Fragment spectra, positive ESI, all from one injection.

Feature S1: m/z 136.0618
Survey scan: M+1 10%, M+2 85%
strong (>30%): 136.0623 [precursor]
medium (5-30%): 62.0759 91.8834 94.0403 [C4H4N3+ loss of CH2N2] 119.0354 [C5H3N4+ loss of NH3] 128.1515 128.1582
What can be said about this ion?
The ion is C5H6N5+. Class: Imidazopyrimidines. Retention 3.5 min. CE 35.

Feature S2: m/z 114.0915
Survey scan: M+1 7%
strong (>30%): 114.0918 [precursor]
medium (5-30%): 69.0702 [C5H9+ loss of CH3NO] 79.0546 [C6H7+ loss of H2O + NH3] 96.0812 [C6H10N+ loss of H2O]
weak (<5%): 55.0181 [C3H3O+ loss of C3H9N] 55.0546 [C4H7+ loss of C2H5NO] 67.0545 [C5H7+ loss of CH5NO] 68.0497 [C4H6N+ loss of C2H6O] 70.0654 [C4H8N+ loss of C2H4O] 71.0494 [C4H7O+ loss of C2H5N] 71.0858 [C5H11+ loss of HNCO] 72.0811 [C4H10N+ loss of C2H2O] 76.0036 77.0389 80.9068 86.0969 [C5H12N+ loss of CO] 95.0495 97.0650 [C6H9O+ loss of NH3]
What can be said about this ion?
The ion is C6H12NO+. Retention 3.5 min. CE 35.

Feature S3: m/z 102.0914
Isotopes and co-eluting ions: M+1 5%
strong (>30%): 60.0448 [C2H6NO+ loss of C3H6]
medium (5-30%): 58.0654 [C3H8N+ loss of C2H4O] 61.0285 84.0811 [C5H10N+ loss of H2O] 102.0916 [precursor]
Best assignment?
The ion is C5H12NO+. May be an in-source fragment. Retention 3.5 min. CE 35.

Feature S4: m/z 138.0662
strong (>30%): 56.0133 [C2H2NO+ loss of C4H6N2] 110.0353 [C4H4N3O+ loss of C2H4] 120.0390
What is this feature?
The ion is C6H8N3O+. Retention 3.4 min. CE 35.

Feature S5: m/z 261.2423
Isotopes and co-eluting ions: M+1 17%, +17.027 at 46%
strong (>30%): 57.0702 [C4H9+] 59.0495 [C3H7O+] 71.0860 [C5H11+] 103.0758 [C5H11O2+] 112.8963
medium (5-30%): 56.0646 61.0761 85.1014 [C6H13+] 207.9477
weak (<5%): 91.9061 127.1135 239.9060 247.7783
Annotation?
Likely formula C15H32O3 ([M+H]+, ion C15H33O3+). Class: Organooxygen compounds. Retention 3.4 min. CE 35.
Possible structures for C15H32O3 [M+H]+ (probability): 1-[2-(2-methoxyethoxy)ethoxy]decane, CCCCCCCCCCOCCOCCOC, p=0.45 | none of these, p=0.55

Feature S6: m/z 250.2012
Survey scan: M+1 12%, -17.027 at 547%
strong (>30%): 57.0338 [C3H5O+] 59.0495 [C3H7O+]
medium (5-30%): 62.0631 99.0806 [C6H11O+] 115.0756 [C6H11O2+] 157.1228 [C9H17O2+ loss of C3H11NO2]
What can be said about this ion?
Best ion formula, uncertain: C12H28NO4+. Retention 3.4 min. CE 35.

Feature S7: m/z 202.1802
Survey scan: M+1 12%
strong (>30%): 102.0919 [C5H12NO+] 202.1808 [precursor]
medium (5-30%): 62.0604 [C2H8NO+] 84.0812 [C5H10N+ tetrahydropyridinium (piperidine type)] 85.0652 [C5H9O+]
weak (<5%): 81.0703 [C6H9+] 123.1173 [C9H15+ loss of C2H9NO2]
What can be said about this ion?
C11H23NO2, seen as [M+H]+. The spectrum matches 4-Hydroxy-1-(2-hydroxyethyl)-2,2,6,6-tetramethylpiperidine, CC1(C)CC(O)CC(C)(C)N1CCO (MSI level 2). Retention 3.4 min. CE 35.

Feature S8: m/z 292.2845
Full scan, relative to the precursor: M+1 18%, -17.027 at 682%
strong (>30%): 57.0702 [C4H9+] 59.0495 [C3H7O+] 71.0859 [C5H11+] 85.1017 [C6H13+]
medium (5-30%): 117.0914 [C6H13O2+] 135.1020 [C6H15O3+]
weak (<5%): 57.0337 [C3H5O+] 69.0701 [C5H9+] 99.1173 [C7H15+] 114.8936 148.1013 159.0281 160.0316 207.7932
What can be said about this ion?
Likely formula C16H34O3 ([M+NH4]+, ion C16H38NO3+). Retention 3.4 min. CE 35.

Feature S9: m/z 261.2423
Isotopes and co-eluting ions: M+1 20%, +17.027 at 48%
strong (>30%): 57.0702 [C4H9+] 59.0495 [C3H7O+] 103.0759 [C5H11O2+] 112.8962
medium (5-30%): 64.9556 71.0859 [C5H11+] 85.1014 [C6H13+] 155.8396
weak (<5%): 91.0762 [C4H11O2+] 119.1085 137.9444
Identity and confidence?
Likely formula C15H32O3 ([M+H]+, ion C15H33O3+). Class: Organooxygen compounds. Retention 3.5 min. CE 35.
Possible structures for C15H32O3 [M+H]+ (probability): 1-[2-(2-methoxyethoxy)ethoxy]decane, CCCCCCCCCCOCCOCCOC, p=0.45 | none of these, p=0.55

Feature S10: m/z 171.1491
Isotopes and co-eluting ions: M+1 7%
strong (>30%): 55.0544 [C4H7+] 58.0655 [C3H8N+] 72.0448 [C3H6NO+ loss of C6H13N] 89.0712 [C3H9N2O+ loss of C6H10] 171.1497 [precursor]
medium (5-30%): 83.0858 [C6H11+ loss of C3H8N2O] 96.0810 [C6H10N+ loss of C3H9NO] 112.8962 154.1231 [C9H16NO+ loss of NH3]
Identity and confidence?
Likely formula C9H18N2O ([M+H]+, ion C9H19N2O+). Retention 3.4 min. CE 35.
Possible structures for C9H18N2O [M+H]+ (probability): CC1(C)CC(=NO)CC(C)(C)N1, p=0.10 | none of these, p=0.90

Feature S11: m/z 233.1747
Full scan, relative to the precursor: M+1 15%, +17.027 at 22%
strong (>30%): 57.0338 [C3H5O+] 59.0495 [C3H7O+]
medium (5-30%): 137.8463
weak (<5%): 76.0762
What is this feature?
The ion is C12H25O4+. Retention 3.4 min. CE 35.
Possible structures (probability): CC=COC(C)COCC(C)OCC(C)O as [M+H]+ (in silico), p=0.07 | Tetrapropylene glycol, CC(O)COC(C)COC(C)COC(C)CO as [M+H-H2O]+, p=0.05 | none of these, p=0.88

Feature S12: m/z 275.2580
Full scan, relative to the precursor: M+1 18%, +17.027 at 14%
strong (>30%): 57.0702 [C4H9+] 59.0495 [C3H7O+] 71.0859 [C5H11+] 85.1016 [C6H13+]
weak (<5%): 69.0702 117.0915
What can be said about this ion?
Likely formula C16H34O3 ([M+H]+, ion C16H35O3+). Retention 3.4 min. CE 35.
Possible structures for C16H34O3 [M+H]+ (probability): 1-(1-decoxypropan-2-yloxy)propan-2-ol, CCCCCCCCCCOCC(C)OCC(C)O, p=0.11 | CC(C)CCCC(C)CCOCC(C)OCC(C)O (in silico), p=0.08 | none of these, p=0.81

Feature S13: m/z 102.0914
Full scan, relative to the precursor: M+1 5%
strong (>30%): 60.0447 [C2H6NO+ loss of C3H6]
medium (5-30%): 58.0653 [C3H8N+ loss of C2H4O] 61.0286 102.0916 [precursor]
Best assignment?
The ion is C5H12NO+. May be an in-source fragment. Retention 3.4 min. CE 35.

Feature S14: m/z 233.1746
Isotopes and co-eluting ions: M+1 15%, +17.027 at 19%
strong (>30%): 57.0338 [C3H5O+] 59.0495 [C3H7O+]
medium (5-30%): 72.9626 81.0700 [C6H9+] 81.9271 103.9851 115.0755 [C6H11O2+] 141.0110 189.1166 226.0569
weak (<5%): 90.9913 108.0672
What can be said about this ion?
The ion is C12H25O4+. Retention 3.5 min. CE 35.
Possible structures (probability): C=CCOCC(C)OCC(C)OCC(C)O as [M+H]+, p=0.05 | Tetrapropylene glycol, CC(O)COC(C)COC(C)COC(C)CO as [M+H-H2O]+, p=0.05 | none of these, p=0.90

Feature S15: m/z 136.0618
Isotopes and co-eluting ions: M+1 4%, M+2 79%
strong (>30%): 136.0622 [precursor]
medium (5-30%): 119.0355 [C5H3N4+ loss of NH3]
weak (<5%): 53.9976 82.9380 119.1623
Identity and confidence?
The ion is C5H6N5+. Retention 3.4 min. CE 35.

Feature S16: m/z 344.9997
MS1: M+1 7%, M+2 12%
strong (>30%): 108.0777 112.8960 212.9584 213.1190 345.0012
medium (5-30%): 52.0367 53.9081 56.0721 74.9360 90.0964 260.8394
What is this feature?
Unassigned. Retention 3.5 min. CE 35.

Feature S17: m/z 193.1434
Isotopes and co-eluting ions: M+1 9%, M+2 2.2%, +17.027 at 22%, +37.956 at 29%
strong (>30%): 59.0495 [C3H7O+]
weak (<5%): 57.0337 [C3H5O+] 59.9086 93.0378 165.0147
Annotation?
The ion is C9H21O4+. Retention 3.4 min. CE 35.
Possible structures for C9H20O4 [M+H]+ (probability): 2-[2-(2-hydroxypropoxy)propoxy]propan-1-ol, CC(O)COC(C)COC(C)CO, p=0.30 | 3-[3-(3-hydroxypropoxy)propoxy]propan-1-ol, OCCCOCCCOCCCO, p=0.10 | CC(CO)OCCCOCCCO (in silico), p=0.03 | none of these, p=0.57

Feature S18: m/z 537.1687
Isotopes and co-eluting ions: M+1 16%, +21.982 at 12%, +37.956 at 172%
strong (>30%): 137.0463 [C5H5N4O+]
weak (<5%): 269.0880
Which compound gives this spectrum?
The ion is C20H25N8O10+. Class: Purine nucleosides. Retention 3.4 min. CE 35.
Possible structures for C10H12N4O5 [2M+H]+ (probability): Inosine, O=c1nc[nH]c2c1ncn2C1OC(CO)C(O)C1O, p=0.30 | Allopurinol riboside, OCC1OC(n2ncc3c(O)ncnc32)C(O)C1O, p=0.05 | none of these, p=0.65

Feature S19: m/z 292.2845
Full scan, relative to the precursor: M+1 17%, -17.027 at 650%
strong (>30%): 57.0702 [C4H9+] 59.0495 [C3H7O+] 71.0859 [C5H11+] 85.1016 [C6H13+]
medium (5-30%): 117.0915 [C6H13O2+] 135.1019 [C6H15O3+]
weak (<5%): 99.1171 159.0281 160.0315 275.2574
Annotation?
Likely formula C16H34O3 ([M+NH4]+, ion C16H38NO3+). Retention 3.5 min. CE 35.

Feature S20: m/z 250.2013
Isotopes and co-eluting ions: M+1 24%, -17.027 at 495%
strong (>30%): 57.0338 [C3H5O+] 59.0495 [C3H7O+]
medium (5-30%): 81.0700 [C6H9+] 99.0807 [C6H11O+] 115.0756 [C6H11O2+] 117.0914 [C6H13O2+] 157.1228 [C9H17O2+ loss of C3H11NO2]
weak (<5%): 62.9023 83.8868
What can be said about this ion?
Best ion formula, uncertain: C12H28NO4+. Retention 3.5 min. CE 35.

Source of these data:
Species: Vibrio cholerae
MS platform: Thermo Fusion Orbitrap
Sample metadata: method: hilic pos; material: bacterial cells; genotype: wild type; strain: N16961 background; sample source: Bacterial origin
Study: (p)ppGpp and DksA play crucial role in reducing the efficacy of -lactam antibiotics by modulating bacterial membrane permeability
